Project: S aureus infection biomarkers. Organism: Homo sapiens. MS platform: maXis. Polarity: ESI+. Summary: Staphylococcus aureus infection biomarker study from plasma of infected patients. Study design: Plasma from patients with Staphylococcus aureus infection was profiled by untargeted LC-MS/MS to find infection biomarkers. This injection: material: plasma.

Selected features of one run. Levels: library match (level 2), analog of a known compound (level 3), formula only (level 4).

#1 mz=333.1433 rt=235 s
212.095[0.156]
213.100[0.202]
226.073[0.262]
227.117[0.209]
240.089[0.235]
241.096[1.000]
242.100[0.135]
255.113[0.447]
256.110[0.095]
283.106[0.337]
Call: Ion C17H21N2O5+, likely [M+H]+ of C17H20N2O5; structure open. (p = 0.93).
Assigned peaks: 213.100 C13H13N2O+; 227.117 C14H15N2O+; 241.096 C14H13N2O2+; 255.113 C15H15N2O2+; 283.106 C16H15N2O3+

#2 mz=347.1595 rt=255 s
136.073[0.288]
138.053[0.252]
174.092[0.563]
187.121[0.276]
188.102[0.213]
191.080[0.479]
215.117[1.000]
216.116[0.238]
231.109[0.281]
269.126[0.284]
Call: The ion is C18H23N2O5+. (p = 0.91).
Assigned peaks: 138.053 C7H8NO2+; 187.121 C12H15N2+; 191.080 C10H11N2O2+; 215.117 C13H15N2O+; 269.126 C16H17N2O2+

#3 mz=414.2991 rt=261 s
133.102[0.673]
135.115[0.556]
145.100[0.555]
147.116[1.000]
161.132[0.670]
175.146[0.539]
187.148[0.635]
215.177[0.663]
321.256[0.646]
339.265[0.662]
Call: [M+H-2H2O]+ of C26H43NO5: Glycoursodeoxycholic acid, CC(CCC(=O)NCC(=O)O)C1CCC2C3C(O)CC4CC(O)CCC4(C)C3CCC12C, or an isomer much like it. (p = 0.98).
Ranked candidates for C26H43NO5 [M+H-2H2O]+: Glycoursodeoxycholic acid, CC(CCC(=O)NCC(=O)O)C1CCC2C3C(O)CC4CC(O)CCC4(C)C3CCC12C: 0.33; Glycohyodeoxycholic acid, CC(CCC(=O)NCC(=O)O)C1CCC2C3CC(O)C4CC(O)CCC4(C)C3CCC12C: 0.05; glycodeoxycholic acid, CC(CCC(=O)NCC(=O)O)C1CCC2C3CCC4CC(O)CCC4(C)C3CC(O)C12C: 0.05; something else: 0.57
Assigned peaks: 135.115 C10H15+; 145.100 C11H13+; 147.116 C11H15+; 161.132 C12H17+; 175.146 C13H19+; 187.148 C14H19+; 215.177 C16H23+; 321.256 C24H33+; 339.265 C24H35O+

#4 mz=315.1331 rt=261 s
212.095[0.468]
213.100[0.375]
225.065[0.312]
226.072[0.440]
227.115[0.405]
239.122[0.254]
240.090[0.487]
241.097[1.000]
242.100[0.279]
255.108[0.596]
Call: The ion is C17H19N2O4+. May be an in-source fragment. (p = 0.96).
Assigned peaks: 213.100 C13H13N2O+; 225.065 C13H9N2O2+; 227.115 C14H15N2O+; 241.097 C14H13N2O2+

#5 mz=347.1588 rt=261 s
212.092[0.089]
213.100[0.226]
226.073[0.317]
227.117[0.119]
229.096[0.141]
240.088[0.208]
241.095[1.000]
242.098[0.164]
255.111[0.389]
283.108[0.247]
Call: Ion C18H23N2O5+, likely [M+H]+ of C18H22N2O5; structure open. (p = 0.95).
Assigned peaks: 213.100 C13H13N2O+; 227.117 C14H15N2O+; 229.096 C13H13N2O2+; 241.095 C14H13N2O2+; 255.111 C15H15N2O2+; 283.108 C16H15N2O3+

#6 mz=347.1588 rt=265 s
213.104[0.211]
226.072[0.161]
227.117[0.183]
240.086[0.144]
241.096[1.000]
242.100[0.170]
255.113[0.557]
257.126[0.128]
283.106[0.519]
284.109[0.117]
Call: Ion C18H23N2O5+, likely [M+H]+ of C18H22N2O5; structure open. (p = 0.92).
Assigned peaks: 227.117 C14H15N2O+; 240.086 C11H14NO5+; 241.096 C14H13N2O2+; 255.113 C15H15N2O2+; 257.126 C15H17N2O2+; 283.106 C16H15N2O3+

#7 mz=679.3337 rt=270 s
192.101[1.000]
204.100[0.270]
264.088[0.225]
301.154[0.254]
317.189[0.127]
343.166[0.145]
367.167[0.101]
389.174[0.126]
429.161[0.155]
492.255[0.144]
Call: Unknown.

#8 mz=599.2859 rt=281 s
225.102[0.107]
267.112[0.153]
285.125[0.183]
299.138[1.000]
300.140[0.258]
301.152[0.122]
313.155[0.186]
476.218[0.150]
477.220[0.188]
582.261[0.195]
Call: Ion C34H39N4O6+, likely [M+H]+ of C34H38N4O6; structure open. (p = 0.95).
Assigned peaks: 225.102 C14H13N2O+; 267.112 C16H15N2O2+; 285.125 C21H17O+; 299.138 C17H19N2O3+; 301.152 C17H21N2O3+; 313.155 C23H21O+; 477.220 C29H33O6+

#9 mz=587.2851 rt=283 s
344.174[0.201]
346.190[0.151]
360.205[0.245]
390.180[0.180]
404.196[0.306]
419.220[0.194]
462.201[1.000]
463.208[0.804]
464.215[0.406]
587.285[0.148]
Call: Ion C33H39N4O6+, likely [M+H]+ of C33H38N4O6; structure open. Class: Tetrapyrroles and derivatives. (p = 0.91).
Ranked candidates for C33H38N4O6 [M+H]+: C=CC1=C(C)C(=O)NC1=CC1=NC(=Cc2[nH]c(CC3NC(=O)C(CC)=C3C)c(C)c2CCC(=O)O)C(CCC(=O)O)=C1C (in silico): 0.12; something else: 0.88
Assigned peaks: 344.174 C22H22N3O+; 346.190 C22H24N3O+; 360.205 C23H26N3O+; 463.208 C28H31O6+; 464.215 C26H30N3O5+; 587.285 C33H39N4O6+ precursor

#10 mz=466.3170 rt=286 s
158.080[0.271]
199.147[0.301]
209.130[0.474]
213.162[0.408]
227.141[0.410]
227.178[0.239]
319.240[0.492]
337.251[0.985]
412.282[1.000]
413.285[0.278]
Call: glycocholic acid, C26H43NO6, [M+H]+, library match (level 2). SMILES CC(CCC(=O)NCC(=O)O)C1CCC2C3C(O)CC4CC(O)CCC4(C)C3CC(O)C12C.
Assigned peaks: 158.080 C7H12NO3+ from *C(C)CCC(=O)NCC(=O)O; 199.147 C15H19+; 209.130 C16H17+; 213.162 C16H21+; 227.141 C16H19O+; 227.178 C17H23+; 319.240 C24H31+; 337.251 C24H33O+; 412.282 C26H38NO3+

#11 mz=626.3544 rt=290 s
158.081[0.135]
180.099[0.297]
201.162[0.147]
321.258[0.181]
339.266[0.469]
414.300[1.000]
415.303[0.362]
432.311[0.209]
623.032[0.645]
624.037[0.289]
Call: Ion C32H52NO11+, likely [M+H]+ of C32H51NO11; structure open. (p = 0.93).
Ranked candidates for C32H51NO11 [M+H]+: Glycochenodeoxycholic acid 3-glucuronide, CC(CCC(=O)NCC(=O)O)C1CCC2C3C(O)CC4CC(OC5OC(C(=O)O)C(O)C(O)C5O)CCC4(C)C3CCC12C: 0.23; CC(CCC(=O)NCC(=O)O)C1CCC2C3CCC4CC(OC5OC(C(=O)O)C(O)C(O)C5O)CCC4(C)C3CC(O)C12C (in silico): 0.08; something else: 0.69
Assigned peaks: 158.081 C7H12NO3+; 180.099 C10H14NO2+; 201.162 C15H21+; 321.258 C24H33+; 339.266 C24H35O+; 414.300 C26H40NO3+

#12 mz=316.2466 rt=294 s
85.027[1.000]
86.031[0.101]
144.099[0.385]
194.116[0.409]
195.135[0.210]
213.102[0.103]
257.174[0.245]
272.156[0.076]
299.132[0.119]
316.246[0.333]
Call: Fragments are those of a acylcarnitine. Mass fits CAR 10:0, C17H33NO4, as [M+H]+.
Assigned peaks: 85.027 C4H5O2+; 257.174 C14H25O4+; 316.246 C17H34NO4+ precursor

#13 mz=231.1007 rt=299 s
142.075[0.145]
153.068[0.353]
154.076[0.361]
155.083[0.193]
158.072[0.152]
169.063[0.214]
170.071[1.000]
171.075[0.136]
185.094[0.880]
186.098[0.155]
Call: Ion C14H15O3+, likely [M+H]+ of C14H14O3; structure open. (p = 0.96).
Assigned peaks: 153.068 C12H9+; 169.063 C12H9O+; 185.094 C13H13O+

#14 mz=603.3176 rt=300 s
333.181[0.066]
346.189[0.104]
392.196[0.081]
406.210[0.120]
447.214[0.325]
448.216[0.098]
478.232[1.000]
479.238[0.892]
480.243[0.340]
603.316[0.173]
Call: Ion C34H43N4O6+, likely [M+H]+ of C34H42N4O6; structure open. Class: Tetrapyrroles and derivatives. (p = 0.97).
Assigned peaks: 346.189 C22H24N3O+; 406.210 C24H28N3O3+; 447.214 C28H31O5+; 479.238 C29H35O6+; 603.316 C34H43N4O6+ precursor

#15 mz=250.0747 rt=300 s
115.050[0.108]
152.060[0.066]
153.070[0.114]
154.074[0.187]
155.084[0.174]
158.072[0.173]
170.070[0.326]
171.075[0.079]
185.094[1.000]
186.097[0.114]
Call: No annotation.

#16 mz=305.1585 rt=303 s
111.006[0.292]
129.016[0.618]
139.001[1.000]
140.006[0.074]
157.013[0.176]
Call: Ion C14H25O7+, likely [M+H]+ of C14H24O7; structure open. (p = 0.99).
Ranked candidates for C14H24O7 [M+H]+: CCCCOC(=O)CC(O)(CC(=O)OCC)C(=O)OCC: 0.06; 5-butoxy-3-butoxycarbonyl-3-hydroxy-5-oxopentanoic acid, CCCCOC(=O)CC(O)(CC(=O)O)C(=O)OCCCC: 0.05; 1,3-Dibutyl citrate, CCCCOC(=O)CC(O)(CC(=O)OCCCC)C(=O)O: 0.05; something else: 0.84
Assigned peaks: 111.006 C5H3O3+; 157.013 C6H5O5+

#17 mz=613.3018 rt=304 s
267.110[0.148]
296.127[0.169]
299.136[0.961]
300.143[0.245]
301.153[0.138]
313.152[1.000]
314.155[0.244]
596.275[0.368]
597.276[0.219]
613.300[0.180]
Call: Ion C35H41N4O6+, likely [M+H]+ of C35H40N4O6; structure open. (p = 0.97).
Ranked candidates for C35H40N4O6 [M+H]+: C=CC1=C(C)C(=Cc2[nH]c(CC3N=C(C=C4NC(=O)C(C)=C4C=C)C(C)=C3CCC(=O)OC)c(CCC(=O)OC)c2C)NC1=O (in silico): 0.13; something else: 0.87
Assigned peaks: 267.110 C16H15N2O2+; 296.127 C18H18NO3+; 299.136 C17H19N2O3+; 300.143 C14H22NO6+; 301.153 C17H21N2O3+; 313.152 C18H21N2O3+; 596.275 C35H38N3O6+; 613.300 C35H41N4O6+ precursor

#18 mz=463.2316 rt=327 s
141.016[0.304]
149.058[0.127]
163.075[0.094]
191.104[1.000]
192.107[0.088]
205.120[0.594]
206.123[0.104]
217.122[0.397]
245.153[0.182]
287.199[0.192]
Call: The ion is C25H35O8+. (p = 0.98).
Assigned peaks: 141.016 C6H5O4+; 149.058 C9H9O2+; 163.075 C10H11O2+; 191.104 C12H15O2+; 205.120 C13H17O2+; 217.122 C14H17O2+; 245.153 C16H21O2+; 287.199 C19H27O2+

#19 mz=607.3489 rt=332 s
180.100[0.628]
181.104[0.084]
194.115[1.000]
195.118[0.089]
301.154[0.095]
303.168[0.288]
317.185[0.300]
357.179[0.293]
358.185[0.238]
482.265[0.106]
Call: Ion C34H47N4O6+, likely [M+H]+ of C34H46N4O6; structure open. Class: Tetrapyrroles and derivatives. (p = 0.95).
Assigned peaks: 180.100 C10H14NO2+; 194.115 C11H16NO2+; 301.154 C17H21N2O3+; 303.168 C17H23N2O3+; 317.185 C18H25N2O3+

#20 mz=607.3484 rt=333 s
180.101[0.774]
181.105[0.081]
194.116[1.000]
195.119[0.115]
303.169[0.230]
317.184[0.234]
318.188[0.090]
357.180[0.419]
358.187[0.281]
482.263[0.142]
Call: Ion C34H47N4O6+, likely [M+H]+ of C34H46N4O6; structure open. (p = 0.96).
Assigned peaks: 180.101 C10H14NO2+; 194.116 C11H16NO2+; 303.169 C17H23N2O3+; 317.184 C18H25N2O3+; 358.187 C23H24N3O+

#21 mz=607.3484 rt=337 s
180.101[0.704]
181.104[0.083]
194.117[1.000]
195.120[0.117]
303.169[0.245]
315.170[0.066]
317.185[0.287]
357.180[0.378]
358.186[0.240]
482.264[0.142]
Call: Ion C34H47N4O6+, likely [M+H]+ of C34H46N4O6; structure open. (p = 0.96).
Assigned peaks: 180.101 C10H14NO2+; 194.117 C11H16NO2+; 303.169 C17H23N2O3+; 317.185 C18H25N2O3+

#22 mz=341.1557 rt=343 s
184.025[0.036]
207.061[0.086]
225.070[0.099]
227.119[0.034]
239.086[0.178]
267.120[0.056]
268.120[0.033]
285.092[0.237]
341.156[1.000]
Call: Ion C15H26NaO7+, likely [M+Na]+ of C15H26O7; structure open. (p = 0.96).
Assigned peaks: 207.061 C9H12NaO4+; 225.070 C9H14NaO5+; 239.086 C10H16NaO5+; 285.092 C11H18NaO7+; 341.156 C15H26NaO7+ precursor

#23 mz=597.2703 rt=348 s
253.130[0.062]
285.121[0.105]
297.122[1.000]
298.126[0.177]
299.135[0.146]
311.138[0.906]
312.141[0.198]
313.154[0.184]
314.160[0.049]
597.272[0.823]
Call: Ion C34H37N4O6+, likely [M+H]+ of C34H36N4O6; structure open. Class: Tetrapyrroles and derivatives. (p = 0.91).
Ranked candidates for C34H36N4O6 [M+H]+: C=CC1=C(C)C(C=c2[nH]c(=Cc3[nH]c(C=C4NC(=O)C(C)=C4C=C)c(C)c3CCC(=O)O)c(CCC(=O)OC)c2C)=NC1=O (in silico): 0.05; C=CC1=C(C)C(C=c2[nH]c(=Cc3[nH]c(C=C4NC(=O)C(C)=C4C=C)c(C)c3CCC(=O)OC)c(CCC(=O)O)c2C)=NC1=O (in silico): 0.05; something else: 0.90
Assigned peaks: 285.121 C16H17N2O3+; 297.122 C17H17N2O3+; 299.135 C17H19N2O3+; 311.138 C18H19N2O3+; 597.272 C34H37N4O6+ precursor

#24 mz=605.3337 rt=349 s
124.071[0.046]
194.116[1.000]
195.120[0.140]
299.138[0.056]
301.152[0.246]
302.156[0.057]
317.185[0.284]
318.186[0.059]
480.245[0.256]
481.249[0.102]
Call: Ion C34H45N4O6+, likely [M+H]+ of C34H44N4O6; structure open. (p = 0.97).
Assigned peaks: 194.116 C11H16NO2+; 299.138 C17H19N2O3+; 301.152 C17H21N2O3+; 317.185 C18H25N2O3+; 480.245 C27H34N3O5+

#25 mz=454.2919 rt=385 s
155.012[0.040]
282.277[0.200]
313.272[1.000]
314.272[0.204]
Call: Fragments are those of a lysophosphatidylethanolamine. Mass fits LPE 16:0, C21H44NO7P, as [M+H]+.
Assigned peaks: 282.277 C18H36NO+; 313.272 C19H37O3+

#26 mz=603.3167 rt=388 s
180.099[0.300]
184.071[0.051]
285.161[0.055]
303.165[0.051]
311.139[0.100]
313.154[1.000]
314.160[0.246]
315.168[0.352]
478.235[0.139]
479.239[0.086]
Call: The ion is C34H43N4O6+. Class: Tetrapyrroles and derivatives. (p = 0.99).
Assigned peaks: 285.161 C22H21+; 303.165 C12H23N4O5+; 311.139 C23H19O+; 315.168 C18H23N2O3+; 478.235 C32H32NO3+; 479.239 C29H35O6+

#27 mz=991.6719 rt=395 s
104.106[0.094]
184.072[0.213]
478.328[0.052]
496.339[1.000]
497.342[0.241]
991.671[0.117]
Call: The ion is C48H101N2O14P2+. (p = 0.98).
Assigned peaks: 104.106 C5H14NO+; 184.072 C5H15NO4P+; 991.671 C48H101N2O14P2+ precursor

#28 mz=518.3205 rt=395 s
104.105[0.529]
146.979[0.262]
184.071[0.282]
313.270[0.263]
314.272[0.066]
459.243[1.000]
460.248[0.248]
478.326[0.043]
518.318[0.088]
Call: The ion is C24H50NNaO7P+. (p = 1.00).
Assigned peaks: 104.105 C5H14NO+; 313.270 C19H37O3+; 459.243 C21H41NaO7P+; 518.318 C24H50NNaO7P+ precursor

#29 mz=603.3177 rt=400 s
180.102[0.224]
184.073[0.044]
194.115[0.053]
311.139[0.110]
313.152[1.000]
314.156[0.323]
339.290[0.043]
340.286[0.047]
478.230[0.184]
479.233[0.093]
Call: The ion is C34H43N4O6+. (p = 0.99).
Assigned peaks: 313.152 C18H21N2O3+; 478.230 C27H32N3O5+; 479.233 C31H31N2O3+

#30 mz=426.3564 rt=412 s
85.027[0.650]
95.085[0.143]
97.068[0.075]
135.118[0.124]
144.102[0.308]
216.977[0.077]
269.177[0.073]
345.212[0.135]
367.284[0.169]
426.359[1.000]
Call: CAR 18:1, C25H47NO4, [M+H]+; acylcarnitine by its class-specific fragments. The chain is known only by its carbons and double bonds.
Assigned peaks: 85.027 C4H5O2+; 95.085 C7H11+; 144.102 C7H14NO2+; 367.284 C22H39O4+; 426.359 C25H48NO4+ precursor

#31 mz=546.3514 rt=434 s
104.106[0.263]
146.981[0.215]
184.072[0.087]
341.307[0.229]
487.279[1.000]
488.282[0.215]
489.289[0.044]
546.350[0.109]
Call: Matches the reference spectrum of LPC 18:0: C26H54NO7P, ion [M+Na]+.
Assigned peaks: 104.106 C5H14NO+; 146.981 C2H5NaO4P+; 487.279 C23H45NaO7P+; 546.350 C26H54NNaO7P+ precursor

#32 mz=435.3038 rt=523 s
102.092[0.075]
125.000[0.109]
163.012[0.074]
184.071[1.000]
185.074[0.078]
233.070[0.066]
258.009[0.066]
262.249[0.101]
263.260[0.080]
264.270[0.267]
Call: Unknown.

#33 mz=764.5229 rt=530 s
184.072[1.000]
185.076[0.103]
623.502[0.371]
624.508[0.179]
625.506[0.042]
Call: The ion is C43H75NO8P+. Class: Glycerophospholipids. (p = 0.99).
Assigned peaks: 184.072 C5H15NO4P+; 623.502 C41H67O4+; 624.508 C37H71NO4P+

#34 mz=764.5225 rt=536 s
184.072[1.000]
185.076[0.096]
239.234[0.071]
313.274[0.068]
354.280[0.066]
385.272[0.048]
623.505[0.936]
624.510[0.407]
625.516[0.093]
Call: The ion is C43H75NO8P+. (p = 0.99).
Assigned peaks: 184.072 C5H15NO4P+; 239.234 C16H31O+; 385.272 C25H37O3+

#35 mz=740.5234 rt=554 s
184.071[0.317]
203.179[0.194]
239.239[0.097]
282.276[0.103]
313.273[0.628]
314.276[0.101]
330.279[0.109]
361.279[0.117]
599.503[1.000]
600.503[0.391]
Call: The ion is C41H75NO8P+. (p = 1.00).
Assigned peaks: 184.071 C5H15NO4P+; 203.179 C15H23+; 282.276 C18H36NO+; 313.273 C19H37O3+; 330.279 C22H36NO+; 599.503 C39H67O4+

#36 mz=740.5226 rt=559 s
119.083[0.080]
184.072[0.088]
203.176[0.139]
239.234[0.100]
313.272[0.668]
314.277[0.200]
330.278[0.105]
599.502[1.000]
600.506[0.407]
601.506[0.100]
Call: The ion is C41H75NO8P+. (p = 1.00).
Assigned peaks: 184.072 C5H15NO4P+; 239.234 C16H31O+; 313.272 C19H37O3+; 330.278 C22H36NO+; 599.502 C39H67O4+

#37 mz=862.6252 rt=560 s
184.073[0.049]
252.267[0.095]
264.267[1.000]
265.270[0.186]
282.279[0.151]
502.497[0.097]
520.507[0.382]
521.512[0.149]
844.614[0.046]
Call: C46H87NO13, seen as [M+H]+: Hex2Cer 18:1;O2/16:0.
Assigned peaks: 252.267 C17H34N+; 264.267 C18H34N+; 282.279 C18H36NO+; 502.497 C34H64NO+; 520.507 C34H66NO2+; 844.614 C46H86NO12+

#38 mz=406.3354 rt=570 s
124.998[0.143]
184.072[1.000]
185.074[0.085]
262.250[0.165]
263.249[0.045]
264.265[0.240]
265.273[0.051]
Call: Unknown.
